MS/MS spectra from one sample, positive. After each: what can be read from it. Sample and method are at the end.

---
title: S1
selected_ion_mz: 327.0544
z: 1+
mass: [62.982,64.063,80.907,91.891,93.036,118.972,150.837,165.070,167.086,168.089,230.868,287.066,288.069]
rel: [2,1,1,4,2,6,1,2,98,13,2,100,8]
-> No annotation. Elutes at 263 s.

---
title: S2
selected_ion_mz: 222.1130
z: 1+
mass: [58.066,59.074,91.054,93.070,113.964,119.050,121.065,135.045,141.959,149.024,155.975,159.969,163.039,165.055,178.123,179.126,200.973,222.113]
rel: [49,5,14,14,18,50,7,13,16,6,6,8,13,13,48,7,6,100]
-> Composition C12H16NO3+; not identified further. Elutes at 272 s.
Peak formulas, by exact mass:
- 222.113 precursor
- 178.123 C11H16NO+
- 165.055 C9H9O3+
- 163.039 C9H7O3+
- 149.024 C8H5O3+
- 135.045 C8H7O2+
- 121.065 C8H9O+
- 119.050 C8H7O+
- 93.070 C7H9+
- 91.054 C7H7+
- 58.066 C3H8N+

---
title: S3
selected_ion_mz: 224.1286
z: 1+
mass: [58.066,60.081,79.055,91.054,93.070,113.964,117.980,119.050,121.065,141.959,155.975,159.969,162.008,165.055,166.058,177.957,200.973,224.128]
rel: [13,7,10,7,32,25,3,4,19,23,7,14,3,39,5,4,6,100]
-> Composition C12H18NO3+; not identified further. Elutes at 293 s.
Peak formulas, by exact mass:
- 224.128 precursor
- 165.055 C9H9O3+
- 121.065 C8H9O+
- 119.050 C8H7O+
- 93.070 C7H9+
- 91.054 C7H7+
- 79.055 C6H7+
- 60.081 C3H10N+
- 58.066 C3H8N+

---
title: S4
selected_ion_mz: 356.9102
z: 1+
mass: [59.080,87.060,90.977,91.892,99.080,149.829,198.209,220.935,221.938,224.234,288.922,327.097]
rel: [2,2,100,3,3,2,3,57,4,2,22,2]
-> Unassigned. Elutes at 320 s.

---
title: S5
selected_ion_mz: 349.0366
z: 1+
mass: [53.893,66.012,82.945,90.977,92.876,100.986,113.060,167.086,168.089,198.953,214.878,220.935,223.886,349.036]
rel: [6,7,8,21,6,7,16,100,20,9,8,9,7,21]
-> Unknown. Elutes at 265 s.

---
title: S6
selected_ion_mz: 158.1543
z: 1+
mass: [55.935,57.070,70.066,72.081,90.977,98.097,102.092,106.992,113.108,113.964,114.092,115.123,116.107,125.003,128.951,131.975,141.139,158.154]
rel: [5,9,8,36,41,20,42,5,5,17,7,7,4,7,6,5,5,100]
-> Ion C9H20NO+, likely [M+H]+ of C9H19NO; structure open. Elutes at 256 s.
Peak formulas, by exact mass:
- 158.154 precursor
- 116.107 C6H14NO+
- 114.092 C6H12NO+
- 102.092 C5H12NO+
- 98.097 C6H12N+
- 72.081 C4H10N+
- 70.066 C4H8N+
- 57.070 C4H9+
Possible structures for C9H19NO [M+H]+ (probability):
- N-(2-methylpropyl)pentanamide, CCCCC(=O)NCC(C)C: 11%
- 3-methyl-N-(2-methylpropyl)butanamide, CC(C)CNC(=O)CC(C)C: 8%
- N,N-dibutylformamide, CCCCN(C=O)CCCC: 4%
- not listed: 77%

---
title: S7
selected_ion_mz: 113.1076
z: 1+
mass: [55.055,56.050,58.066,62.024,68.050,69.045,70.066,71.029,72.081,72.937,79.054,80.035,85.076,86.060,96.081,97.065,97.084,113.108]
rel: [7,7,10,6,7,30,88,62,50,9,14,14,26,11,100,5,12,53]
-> Composition C6H13N2+; not identified further. Elutes at 278 s.
Peak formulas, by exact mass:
- 113.108 precursor
- 96.081 C6H10N+
- 85.076 C4H9N2+
- 72.081 C4H10N+
- 70.066 C4H8N+
- 69.045 C3H5N2+
- 68.050 C4H6N+
- 58.066 C3H8N+
- 56.050 C3H6N+
- 55.055 C4H7+

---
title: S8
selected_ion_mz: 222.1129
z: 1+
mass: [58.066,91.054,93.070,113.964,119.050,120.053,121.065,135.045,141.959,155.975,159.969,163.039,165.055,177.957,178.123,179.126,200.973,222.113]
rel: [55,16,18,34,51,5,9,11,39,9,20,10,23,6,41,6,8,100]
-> Composition C12H16NO3+; not identified further. Elutes at 321 s.
Peak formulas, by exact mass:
- 222.113 precursor
- 178.123 C11H16NO+
- 165.055 C9H9O3+
- 163.039 C9H7O3+
- 135.045 C8H7O2+
- 121.065 C8H9O+
- 119.050 C8H7O+
- 93.070 C7H9+
- 91.054 C7H7+
- 58.066 C3H8N+

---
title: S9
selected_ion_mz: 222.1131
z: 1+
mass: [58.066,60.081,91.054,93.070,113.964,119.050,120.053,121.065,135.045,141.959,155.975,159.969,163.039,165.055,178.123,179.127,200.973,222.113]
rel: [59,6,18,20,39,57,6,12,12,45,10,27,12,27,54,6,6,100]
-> Composition C12H16NO3+; not identified further. Elutes at 332 s.
Peak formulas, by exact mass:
- 222.113 precursor
- 178.123 C11H16NO+
- 165.055 C9H9O3+
- 163.039 C9H7O3+
- 135.045 C8H7O2+
- 121.065 C8H9O+
- 119.050 C8H7O+
- 93.070 C7H9+
- 91.054 C7H7+
- 60.081 C3H10N+
- 58.066 C3H8N+

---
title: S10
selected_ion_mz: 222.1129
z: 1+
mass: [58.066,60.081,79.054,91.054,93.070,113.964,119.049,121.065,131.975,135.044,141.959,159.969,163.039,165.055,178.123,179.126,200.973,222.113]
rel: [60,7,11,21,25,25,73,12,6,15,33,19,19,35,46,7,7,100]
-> Composition C12H16NO3+; not identified further. Elutes at 310 s.
Peak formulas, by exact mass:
- 222.113 precursor
- 178.123 C11H16NO+
- 165.055 C9H9O3+
- 163.039 C9H7O3+
- 135.044 C8H7O2+
- 121.065 C8H9O+
- 119.049 C8H7O+
- 93.070 C7H9+
- 91.054 C7H7+
- 79.054 C6H7+
- 60.081 C3H10N+
- 58.066 C3H8N+

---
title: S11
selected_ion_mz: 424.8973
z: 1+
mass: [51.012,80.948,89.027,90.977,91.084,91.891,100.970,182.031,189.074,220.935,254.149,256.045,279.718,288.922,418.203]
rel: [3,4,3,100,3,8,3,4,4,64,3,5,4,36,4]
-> Not annotated. Elutes at 276 s.

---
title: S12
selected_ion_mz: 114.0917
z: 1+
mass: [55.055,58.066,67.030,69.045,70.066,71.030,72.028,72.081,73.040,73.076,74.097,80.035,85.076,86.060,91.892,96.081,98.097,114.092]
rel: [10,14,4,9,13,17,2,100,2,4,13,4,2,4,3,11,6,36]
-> Composition C6H12NO+; not identified further. Elutes at 332 s.
Peak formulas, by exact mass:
- 114.092 precursor
- 96.081 C6H10N+
- 86.060 C4H8NO+
- 72.081 C4H10N+
- 70.066 C4H8N+
- 58.066 C3H8N+
- 55.055 C4H7+

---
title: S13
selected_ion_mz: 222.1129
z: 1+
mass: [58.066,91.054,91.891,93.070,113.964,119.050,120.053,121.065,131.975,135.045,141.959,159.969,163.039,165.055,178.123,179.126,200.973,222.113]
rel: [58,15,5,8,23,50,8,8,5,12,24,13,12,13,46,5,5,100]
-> Composition C12H16NO3+; not identified further. Elutes at 294 s.
Peak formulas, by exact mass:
- 222.113 precursor
- 178.123 C11H16NO+
- 165.055 C9H9O3+
- 163.039 C9H7O3+
- 135.045 C8H7O2+
- 121.065 C8H9O+
- 119.050 C8H7O+
- 93.070 C7H9+
- 91.054 C7H7+
- 58.066 C3H8N+

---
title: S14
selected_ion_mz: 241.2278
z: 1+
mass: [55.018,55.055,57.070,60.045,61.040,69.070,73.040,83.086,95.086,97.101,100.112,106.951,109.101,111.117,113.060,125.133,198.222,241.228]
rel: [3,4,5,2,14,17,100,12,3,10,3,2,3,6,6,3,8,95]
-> Ion C14H29N2O+, likely [M+H]+ of C14H28N2O; structure open. Elutes at 253 s.
Peak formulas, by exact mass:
- 241.228 precursor
- 198.222 C13H28N+
- 111.117 C8H15+
- 97.101 C7H13+
- 83.086 C6H11+
- 73.040 C2H5N2O+
- 69.070 C5H9+
- 57.070 C4H9+
- 55.055 C4H7+
Possible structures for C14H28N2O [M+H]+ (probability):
- 4-undecylimidazolidin-2-one, CCCCCCCCCCCC1CNC(=O)N1: 8%
- 5,5-dipentyl-1,3-diazinan-2-one, CCCCCC1(CCCCC)CNC(=O)NC1: 7%
- 4,5,6-tri(propan-2-yl)-1,3-diazepan-2-one, CC(C)C1CNC(=O)NC(C(C)C)C1C(C)C: 4%
- CCCCCC1(CCCCC)CCNC(=O)N1 (in silico): 3%
- not listed: 78%

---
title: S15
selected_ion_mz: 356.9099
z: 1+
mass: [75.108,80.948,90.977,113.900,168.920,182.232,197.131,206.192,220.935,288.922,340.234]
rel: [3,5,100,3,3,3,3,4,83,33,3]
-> No annotation. Elutes at 277 s.

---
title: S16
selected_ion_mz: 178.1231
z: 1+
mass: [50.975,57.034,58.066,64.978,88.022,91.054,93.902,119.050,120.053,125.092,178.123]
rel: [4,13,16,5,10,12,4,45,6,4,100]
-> Composition C11H16NO+; not identified further. Elutes at 270 s.
Peak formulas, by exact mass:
- 178.123 precursor
- 119.050 C8H7O+
- 91.054 C7H7+
- 58.066 C3H8N+
- 57.034 C3H5O+
Possible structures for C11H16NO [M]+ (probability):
- (3-formylphenyl)methyl-trimethylazanium, C[N+](C)(C)Cc1cccc(C=O)c1: 17%
- (2-formylphenyl)methyl-trimethylazanium, C[N+](C)(C)Cc1ccccc1C=O: 17%
- trimethyl(phenacyl)azanium, C[N+](C)(C)CC(=O)c1ccccc1: 16%
- (4-formylphenyl)methyl-trimethylazanium, C[N+](C)(C)Cc1ccc(C=O)cc1: 4%
- not listed: 46%

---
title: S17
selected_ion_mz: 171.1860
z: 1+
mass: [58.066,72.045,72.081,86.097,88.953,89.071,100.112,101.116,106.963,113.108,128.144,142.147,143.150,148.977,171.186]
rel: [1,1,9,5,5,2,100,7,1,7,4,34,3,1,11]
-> Ion C10H23N2+, likely [M+H]+ of C10H22N2; structure open. Elutes at 282 s.
Peak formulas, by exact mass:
- 171.186 precursor
- 128.144 C8H18N+
- 113.108 C6H13N2+
- 100.112 C6H14N+
- 86.097 C5H12N+
- 72.081 C4H10N+
Possible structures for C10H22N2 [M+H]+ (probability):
- N,N,N',N'-tetraethylethene-1,2-diamine, CCN(C=CN(CC)CC)CC: 17%
- not listed: 83%

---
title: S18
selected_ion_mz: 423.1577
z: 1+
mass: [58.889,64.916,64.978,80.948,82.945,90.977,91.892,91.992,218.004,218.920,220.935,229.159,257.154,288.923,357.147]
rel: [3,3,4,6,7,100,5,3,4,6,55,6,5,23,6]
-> No annotation. Elutes at 327 s.

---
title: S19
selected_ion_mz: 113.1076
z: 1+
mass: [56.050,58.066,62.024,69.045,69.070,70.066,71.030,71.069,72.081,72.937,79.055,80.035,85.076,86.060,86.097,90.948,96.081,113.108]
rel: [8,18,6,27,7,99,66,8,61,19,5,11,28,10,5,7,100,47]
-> Composition C6H13N2+; not identified further. Elutes at 267 s.
Peak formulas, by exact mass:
- 113.108 precursor
- 96.081 C6H10N+
- 86.097 C5H12N+
- 85.076 C4H9N2+
- 72.081 C4H10N+
- 70.066 C4H8N+
- 69.070 C5H9+
- 69.045 C3H5N2+
- 58.066 C3H8N+
- 56.050 C3H6N+

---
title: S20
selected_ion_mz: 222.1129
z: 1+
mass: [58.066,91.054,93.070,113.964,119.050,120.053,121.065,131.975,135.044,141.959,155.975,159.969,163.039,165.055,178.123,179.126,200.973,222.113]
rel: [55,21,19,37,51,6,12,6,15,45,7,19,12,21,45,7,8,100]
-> Composition C12H16NO3+; not identified further. Elutes at 345 s.
Peak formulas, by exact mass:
- 222.113 precursor
- 178.123 C11H16NO+
- 165.055 C9H9O3+
- 163.039 C9H7O3+
- 135.044 C8H7O2+
- 121.065 C8H9O+
- 119.050 C8H7O+
- 93.070 C7H9+
- 91.054 C7H7+
- 58.066 C3H8N+

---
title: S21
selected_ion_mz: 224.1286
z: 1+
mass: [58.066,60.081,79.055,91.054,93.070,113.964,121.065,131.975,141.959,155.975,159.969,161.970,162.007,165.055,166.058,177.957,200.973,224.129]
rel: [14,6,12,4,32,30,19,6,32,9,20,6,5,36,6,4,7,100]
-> Composition C12H18NO3+; not identified further. Elutes at 305 s.
Peak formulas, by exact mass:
- 224.129 precursor
- 165.055 C9H9O3+
- 121.065 C8H9O+
- 93.070 C7H9+
- 91.054 C7H7+
- 79.055 C6H7+
- 60.081 C3H10N+
- 58.066 C3H8N+

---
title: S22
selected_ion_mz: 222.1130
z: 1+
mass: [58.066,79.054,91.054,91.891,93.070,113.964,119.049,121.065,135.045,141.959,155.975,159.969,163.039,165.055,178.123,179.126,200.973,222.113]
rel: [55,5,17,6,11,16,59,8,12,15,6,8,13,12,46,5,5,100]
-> Composition C12H16NO3+; not identified further. Elutes at 283 s.
Peak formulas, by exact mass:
- 222.113 precursor
- 178.123 C11H16NO+
- 165.055 C9H9O3+
- 163.039 C9H7O3+
- 135.045 C8H7O2+
- 121.065 C8H9O+
- 119.049 C8H7O+
- 93.070 C7H9+
- 91.054 C7H7+
- 79.054 C6H7+
- 58.066 C3H8N+

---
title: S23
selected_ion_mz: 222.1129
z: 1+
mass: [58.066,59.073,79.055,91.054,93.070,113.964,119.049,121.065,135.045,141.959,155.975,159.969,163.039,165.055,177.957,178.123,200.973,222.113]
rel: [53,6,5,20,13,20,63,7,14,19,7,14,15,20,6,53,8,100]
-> Composition C12H16NO3+; not identified further. Elutes at 260 s.
Peak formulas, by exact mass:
- 222.113 precursor
- 178.123 C11H16NO+
- 165.055 C9H9O3+
- 163.039 C9H7O3+
- 135.045 C8H7O2+
- 121.065 C8H9O+
- 119.049 C8H7O+
- 93.070 C7H9+
- 91.054 C7H7+
- 79.055 C6H7+
- 58.066 C3H8N+

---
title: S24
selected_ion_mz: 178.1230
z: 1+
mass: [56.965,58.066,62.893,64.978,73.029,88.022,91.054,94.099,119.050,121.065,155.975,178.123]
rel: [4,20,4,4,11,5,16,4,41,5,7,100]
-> Composition C11H16NO+; not identified further. Elutes at 258 s.
Peak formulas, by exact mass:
- 178.123 precursor
- 121.065 C8H9O+
- 119.050 C8H7O+
- 91.054 C7H7+
- 58.066 C3H8N+
Possible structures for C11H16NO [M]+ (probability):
- trimethyl(phenacyl)azanium, C[N+](C)(C)CC(=O)c1ccccc1: 22%
- (2-formylphenyl)methyl-trimethylazanium, C[N+](C)(C)Cc1ccccc1C=O: 14%
- (3-formylphenyl)methyl-trimethylazanium, C[N+](C)(C)Cc1cccc(C=O)c1: 10%
- (4-formylphenyl)methyl-trimethylazanium, C[N+](C)(C)Cc1ccc(C=O)cc1: 3%
- not listed: 51%

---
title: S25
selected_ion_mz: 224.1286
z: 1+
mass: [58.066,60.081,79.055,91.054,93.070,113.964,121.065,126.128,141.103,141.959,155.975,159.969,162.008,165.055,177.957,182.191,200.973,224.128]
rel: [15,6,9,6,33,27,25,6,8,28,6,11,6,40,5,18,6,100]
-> Composition C12H18NO3+; not identified further. Elutes at 271 s.
Peak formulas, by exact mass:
- 224.128 precursor
- 165.055 C9H9O3+
- 126.128 C8H16N+
- 121.065 C8H9O+
- 93.070 C7H9+
- 91.054 C7H7+
- 79.055 C6H7+
- 60.081 C3H10N+
- 58.066 C3H8N+

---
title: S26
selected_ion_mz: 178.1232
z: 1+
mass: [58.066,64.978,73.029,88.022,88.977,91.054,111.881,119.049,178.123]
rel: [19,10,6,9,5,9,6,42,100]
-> Composition C11H16NO+; not identified further. Elutes at 354 s.
Peak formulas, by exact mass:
- 178.123 precursor
- 119.049 C8H7O+
- 91.054 C7H7+
- 58.066 C3H8N+
Possible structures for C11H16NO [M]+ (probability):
- trimethyl(phenacyl)azanium, C[N+](C)(C)CC(=O)c1ccccc1: 30%
- (2-formylphenyl)methyl-trimethylazanium, C[N+](C)(C)Cc1ccccc1C=O: 23%
- (3-formylphenyl)methyl-trimethylazanium, C[N+](C)(C)Cc1cccc(C=O)c1: 8%
- (4-formylphenyl)methyl-trimethylazanium, C[N+](C)(C)Cc1ccc(C=O)cc1: 5%
- not listed: 34%

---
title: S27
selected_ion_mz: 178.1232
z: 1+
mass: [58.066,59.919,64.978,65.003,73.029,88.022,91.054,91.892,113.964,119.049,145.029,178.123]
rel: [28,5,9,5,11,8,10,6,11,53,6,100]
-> Composition C11H16NO+; not identified further. Elutes at 342 s.
Peak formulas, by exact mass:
- 178.123 precursor
- 119.049 C8H7O+
- 91.054 C7H7+
- 65.003 C4HO+
- 58.066 C3H8N+
Possible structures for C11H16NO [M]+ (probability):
- trimethyl(phenacyl)azanium, C[N+](C)(C)CC(=O)c1ccccc1: 26%
- (2-formylphenyl)methyl-trimethylazanium, C[N+](C)(C)Cc1ccccc1C=O: 20%
- (3-formylphenyl)methyl-trimethylazanium, C[N+](C)(C)Cc1cccc(C=O)c1: 13%
- [(E)-2-(4-hydroxyphenyl)ethenyl]-trimethylazanium, C[N+](C)(C)C=Cc1ccc(O)cc1: 12%
- (4-formylphenyl)methyl-trimethylazanium, C[N+](C)(C)Cc1ccc(C=O)cc1: 5%
- not listed: 24%

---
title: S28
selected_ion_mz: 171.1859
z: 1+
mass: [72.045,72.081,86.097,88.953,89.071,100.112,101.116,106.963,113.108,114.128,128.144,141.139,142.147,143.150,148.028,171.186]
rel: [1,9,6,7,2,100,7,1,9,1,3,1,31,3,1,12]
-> Ion C10H23N2+, likely [M+H]+ of C10H22N2; structure open. Elutes at 293 s.
Peak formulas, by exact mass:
- 171.186 precursor
- 113.108 C6H13N2+
- 100.112 C6H14N+
- 86.097 C5H12N+
- 72.081 C4H10N+
Possible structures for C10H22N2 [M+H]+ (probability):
- N,N,N',N'-tetraethylethene-1,2-diamine, CCN(C=CN(CC)CC)CC: 17%
- not listed: 83%

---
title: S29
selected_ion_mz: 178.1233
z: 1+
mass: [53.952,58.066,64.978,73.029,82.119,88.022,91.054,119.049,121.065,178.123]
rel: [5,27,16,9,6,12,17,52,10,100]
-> Composition C11H16NO+; not identified further. Elutes at 281 s.
Peak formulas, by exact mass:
- 178.123 precursor
- 121.065 C8H9O+
- 119.049 C8H7O+
- 91.054 C7H7+
- 58.066 C3H8N+
Possible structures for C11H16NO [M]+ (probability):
- trimethyl(phenacyl)azanium, C[N+](C)(C)CC(=O)c1ccccc1: 30%
- (2-formylphenyl)methyl-trimethylazanium, C[N+](C)(C)Cc1ccccc1C=O: 23%
- (3-formylphenyl)methyl-trimethylazanium, C[N+](C)(C)Cc1cccc(C=O)c1: 8%
- (4-formylphenyl)methyl-trimethylazanium, C[N+](C)(C)Cc1ccc(C=O)cc1: 5%
- not listed: 34%

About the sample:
Sample origin: Homo sapiens
MS platform: Q Exactive
Study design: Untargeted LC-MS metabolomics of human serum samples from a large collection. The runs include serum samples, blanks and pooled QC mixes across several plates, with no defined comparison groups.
Run details: material: serum
Data set: U19 T1000 Serum Untargeted Metabolomics
Tags: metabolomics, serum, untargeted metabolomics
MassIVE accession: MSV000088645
